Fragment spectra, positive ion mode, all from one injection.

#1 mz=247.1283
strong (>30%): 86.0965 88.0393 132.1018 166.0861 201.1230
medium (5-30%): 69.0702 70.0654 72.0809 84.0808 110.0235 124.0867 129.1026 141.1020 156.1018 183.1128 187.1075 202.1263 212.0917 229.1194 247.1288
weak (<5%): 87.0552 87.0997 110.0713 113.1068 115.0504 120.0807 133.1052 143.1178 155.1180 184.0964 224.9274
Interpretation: Putatively aspartylleucine (C10H18N2O5, [M+H]+): CC(C)CC(NC(=O)C(N)CC(=O)O)C(=O)O A positional isomer or stereoisomer could give the same spectrum. Class: Carboxylic acids and derivatives. Retention time: 0.7 min.

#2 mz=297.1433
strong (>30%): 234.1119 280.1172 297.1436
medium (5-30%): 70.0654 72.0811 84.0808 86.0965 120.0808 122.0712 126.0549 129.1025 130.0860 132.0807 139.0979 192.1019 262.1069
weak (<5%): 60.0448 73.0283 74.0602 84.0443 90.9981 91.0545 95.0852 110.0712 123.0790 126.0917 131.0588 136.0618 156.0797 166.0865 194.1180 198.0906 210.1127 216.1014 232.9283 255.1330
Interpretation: Ion formula probably C14H21N2O5+. Estimated probability 0.62. Retention time: 0.7 min.

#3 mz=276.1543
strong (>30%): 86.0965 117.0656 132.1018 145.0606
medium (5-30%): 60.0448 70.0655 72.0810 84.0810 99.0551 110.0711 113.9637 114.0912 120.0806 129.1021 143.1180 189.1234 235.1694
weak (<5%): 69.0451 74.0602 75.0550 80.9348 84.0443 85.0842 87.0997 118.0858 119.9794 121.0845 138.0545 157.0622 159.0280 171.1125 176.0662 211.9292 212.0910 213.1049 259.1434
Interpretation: Ion C11H22N3O5+, likely [M+H]+ of C11H21N3O5; structure open. Likely class: Carboxylic acids and derivatives. Estimated probability 0.97. Retention time: 0.7 min.
Possible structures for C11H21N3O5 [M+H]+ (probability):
- 0.45 Ser-Gly-Leu, CC(C)CC(NC(=O)CNC(=O)C(N)CO)C(=O)O
- 0.05 Ser-Gly-Ile, CCC(C)C(NC(=O)CNC(=O)C(N)CO)C(=O)O
- 0.50 none of these

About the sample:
Species: Mus musculus
Acquired on: Q Exactive
Study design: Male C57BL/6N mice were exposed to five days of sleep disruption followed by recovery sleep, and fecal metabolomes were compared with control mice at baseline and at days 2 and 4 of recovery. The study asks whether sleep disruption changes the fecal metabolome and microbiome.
Material: feces
Strain: C57BL/6N
Method: C18 UHPLC, Q Exactive, positive mode
Data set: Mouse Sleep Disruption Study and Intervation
Keywords: Sleep Disruption
